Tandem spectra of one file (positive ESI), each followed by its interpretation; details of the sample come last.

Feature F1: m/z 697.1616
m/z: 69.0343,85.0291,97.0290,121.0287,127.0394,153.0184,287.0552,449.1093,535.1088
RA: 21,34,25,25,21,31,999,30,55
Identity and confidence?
C30H33O19+; most likely C30H32O19 as [M+H]+. No structure assigned. Class: Flavonoids. (p = 0.97). CE 27.5.
Peak assignments: m/z 287.0552 C15H11O6+; m/z 535.1088 C24H23O14+ loss of C6H10O5
Possible structures for C30H32O19 [M+H]+ (probability): O=C(O)CC(=O)OCC1OC(OCC2OC(Oc3c(-c4ccc(O)cc4)oc4cc(O)cc(O)c4c3=O)C(O)C(O)C2O)C(O)C(O)C1O (in silico), p=0.09; O=C(O)CC(=O)OCC1OC(Oc2c(-c3ccc(OC4OC(CO)C(O)C(O)C4O)cc3)oc3cc(O)cc(O)c3c2=O)C(O)C(O)C1O (in silico), p=0.04; Kaempferol 3-(6''-malonylglucoside)-7-glucoside, O=C(O)CC(=O)OCC1OC(Oc2c(-c3ccc(O)cc3)oc3cc(OC4OC(CO)C(O)C(O)C4O)cc(O)c3c2=O)C(O)C(O)C1O, p=0.04; something else, p=0.83

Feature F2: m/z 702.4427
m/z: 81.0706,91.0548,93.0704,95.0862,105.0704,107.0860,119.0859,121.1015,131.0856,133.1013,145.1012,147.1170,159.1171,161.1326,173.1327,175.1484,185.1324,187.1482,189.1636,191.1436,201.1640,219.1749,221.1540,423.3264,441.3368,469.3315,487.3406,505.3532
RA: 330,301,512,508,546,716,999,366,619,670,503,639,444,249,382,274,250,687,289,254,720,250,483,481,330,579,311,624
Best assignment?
C36H64NO12+; most likely C36H60O12 as [M+NH4]+. No structure assigned. (p = 0.99). CE 27.5.
Peak assignments: m/z 81.0706 C6H9+; m/z 91.0548 C7H7+; m/z 93.0704 C7H9+; m/z 95.0862 C7H11+; m/z 105.0704 C8H9+; m/z 107.0860 C8H11+; m/z 119.0859 C9H11+; m/z 121.1015 C9H13+; m/z 131.0856 C10H11+; m/z 133.1013 C10H13+; m/z 145.1012 C11H13+; m/z 147.1170 C11H15+; m/z 159.1171 C12H15+; m/z 161.1326 C12H17+; m/z 173.1327 C13H17+; m/z 175.1484 C13H19+; m/z 185.1324 C14H17+; m/z 187.1482 C14H19+; m/z 189.1636 C14H21+; m/z 191.1436 C13H19O+; m/z 201.1640 C15H21+; m/z 219.1749 C15H23O+; m/z 221.1540 C14H21O2+; m/z 505.3532 C30H49O6+ loss of C6H15NO6

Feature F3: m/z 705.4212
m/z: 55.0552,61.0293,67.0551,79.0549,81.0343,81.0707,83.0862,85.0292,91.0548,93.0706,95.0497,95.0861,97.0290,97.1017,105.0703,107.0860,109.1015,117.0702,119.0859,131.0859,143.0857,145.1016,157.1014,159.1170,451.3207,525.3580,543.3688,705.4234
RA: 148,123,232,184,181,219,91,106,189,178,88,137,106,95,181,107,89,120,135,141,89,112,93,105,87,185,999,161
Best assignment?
Composition C39H61O11+; not identified further. (p = 0.96). CE 27.5.
Peak assignments: m/z 55.0552 C4H7+; m/z 61.0293 C2H5O2+; m/z 67.0551 C5H7+; m/z 79.0549 C6H7+; m/z 81.0343 C5H5O+; m/z 81.0707 C6H9+; m/z 83.0862 C6H11+; m/z 85.0292 C4H5O2+; m/z 91.0548 C7H7+; m/z 93.0706 C7H9+; m/z 95.0497 C6H7O+; m/z 95.0861 C7H11+; m/z 97.0290 C5H5O2+; m/z 97.1017 C7H13+; m/z 105.0703 C8H9+; m/z 107.0860 C8H11+; m/z 109.1015 C8H13+; m/z 117.0702 C9H9+; m/z 119.0859 C9H11+; m/z 131.0859 C10H11+; m/z 143.0857 C11H11+; m/z 145.1016 C11H13+; m/z 157.1014 C12H13+; m/z 159.1170 C12H15+; m/z 451.3207 C30H43O3+; m/z 525.3580 C33H49O5+ loss of C6H12O6; m/z 543.3688 C33H51O6+ loss of C6H10O5; m/z 705.4234 C39H61O11+ precursor

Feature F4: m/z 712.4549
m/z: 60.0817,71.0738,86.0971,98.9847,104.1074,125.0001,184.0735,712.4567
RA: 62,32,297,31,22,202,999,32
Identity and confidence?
Composition C38H67NO9P+; not identified further. (p = 0.96). CE 27.5.
Peak assignments: m/z 60.0817 C3H10N+; m/z 86.0971 C5H12N+; m/z 125.0001 C2H6O4P+; m/z 184.0735 C5H15NO4P+; m/z 712.4567 C38H67NO9P+ precursor

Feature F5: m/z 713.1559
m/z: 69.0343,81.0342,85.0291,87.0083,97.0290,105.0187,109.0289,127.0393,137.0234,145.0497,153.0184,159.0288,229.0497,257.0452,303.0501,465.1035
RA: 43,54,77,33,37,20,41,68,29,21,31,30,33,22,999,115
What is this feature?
C30H33O20+; most likely C30H32O20 as [M+H]+. No structure assigned. Class: Flavonoids. (p = 0.98). CE 27.5.
Peak assignments: m/z 69.0343 C4H5O+; m/z 81.0342 C5H5O+; m/z 85.0291 C4H5O2+; m/z 109.0289 C6H5O2+; m/z 127.0393 C6H7O3+; m/z 303.0501 C15H11O7+; m/z 465.1035 C21H21O12+
Possible structures for C30H32O20 [M+H]+ (probability): O=C(O)CC(=O)OCC1OC(Oc2c(-c3ccc(OC4OC(CO)C(O)C(O)C4O)c(O)c3)oc3cc(O)cc(O)c3c2=O)C(O)C(O)C1O, p=0.13; O=C(O)CC(=O)OCC1OC(OCC2OC(Oc3c(-c4ccc(O)c(O)c4)oc4cc(O)cc(O)c4c3=O)C(O)C(O)C2O)C(O)C(O)C1O (in silico), p=0.11; O=C(O)CC(=O)OCC1OC(Oc2c(-c3ccc(O)c(OC4OC(CO)C(O)C(O)C4O)c3)oc3cc(O)cc(O)c3c2=O)C(O)C(O)C1O (in silico), p=0.03; something else, p=0.73

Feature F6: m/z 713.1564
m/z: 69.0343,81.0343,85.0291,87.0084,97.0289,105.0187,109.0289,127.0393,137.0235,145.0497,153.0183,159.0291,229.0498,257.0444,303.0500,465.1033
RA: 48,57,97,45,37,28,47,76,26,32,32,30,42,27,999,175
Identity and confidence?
C30H33O20+; most likely C30H32O20 as [M+H]+. No structure assigned. Class: Flavonoids. (p = 0.98). CE 27.5.
Peak assignments: m/z 69.0343 C4H5O+; m/z 81.0343 C5H5O+; m/z 85.0291 C4H5O2+; m/z 87.0084 C3H3O3+; m/z 109.0289 C6H5O2+; m/z 127.0393 C6H7O3+; m/z 229.0498 C13H9O4+; m/z 303.0500 C15H11O7+; m/z 465.1033 C21H21O12+
Possible structures for C30H32O20 [M+H]+ (probability): O=C(O)CC(=O)OCC1OC(Oc2c(-c3ccc(OC4OC(CO)C(O)C(O)C4O)c(O)c3)oc3cc(O)cc(O)c3c2=O)C(O)C(O)C1O, p=0.13; O=C(O)CC(=O)OCC1OC(OCC2OC(Oc3c(-c4ccc(O)c(O)c4)oc4cc(O)cc(O)c4c3=O)C(O)C(O)C2O)C(O)C(O)C1O (in silico), p=0.11; O=C(O)CC(=O)OCC1OC(Oc2c(-c3ccc(O)c(OC4OC(CO)C(O)C(O)C4O)c3)oc3cc(O)cc(O)c3c2=O)C(O)C(O)C1O (in silico), p=0.03; something else, p=0.73

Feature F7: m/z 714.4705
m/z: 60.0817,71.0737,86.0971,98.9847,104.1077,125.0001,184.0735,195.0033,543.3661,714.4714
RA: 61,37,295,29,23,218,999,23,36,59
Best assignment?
Composition C38H69NO9P+; not identified further. Class: Glycerophospholipids. (p = 0.90). CE 27.5.
Peak assignments: m/z 60.0817 C3H10N+; m/z 86.0971 C5H12N+; m/z 125.0001 C2H6O4P+; m/z 184.0735 C5H15NO4P+; m/z 714.4714 C38H69NO9P+ precursor

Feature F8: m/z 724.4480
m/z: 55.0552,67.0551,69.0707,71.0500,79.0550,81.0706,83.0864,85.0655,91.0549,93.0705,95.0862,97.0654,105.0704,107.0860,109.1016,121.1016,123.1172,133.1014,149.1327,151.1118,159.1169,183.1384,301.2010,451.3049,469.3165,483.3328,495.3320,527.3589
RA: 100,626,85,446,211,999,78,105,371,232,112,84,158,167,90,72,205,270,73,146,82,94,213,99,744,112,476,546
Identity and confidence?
C35H66NO14+; most likely C35H62O14 as [M+NH4]+. No structure assigned. (p = 0.94). CE 27.5.
Peak assignments: m/z 55.0552 C4H7+; m/z 67.0551 C5H7+; m/z 69.0707 C5H9+; m/z 71.0500 C4H7O+; m/z 79.0550 C6H7+; m/z 81.0706 C6H9+; m/z 83.0864 C6H11+; m/z 85.0655 C5H9O+; m/z 91.0549 C7H7+; m/z 93.0705 C7H9+; m/z 95.0862 C7H11+; m/z 97.0654 C6H9O+; m/z 105.0704 C8H9+; m/z 107.0860 C8H11+; m/z 109.1016 C8H13+; m/z 121.1016 C9H13+; m/z 123.1172 C9H15+; m/z 133.1014 C10H13+; m/z 149.1327 C11H17+; m/z 151.1118 C10H15O+; m/z 159.1169 C12H15+; m/z 183.1384 C11H19O2+; m/z 301.2010 C16H29O5+; m/z 469.3165 C26H45O7+; m/z 483.3328 C27H47O7+; m/z 527.3589 C29H51O8+ loss of C6H15NO6

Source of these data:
Source given for the study: Rosa multiflora
Acquired on: Q Exactive
Project: Reference metabolome of Rosa multiflora, several tissues, redundant spectra removed
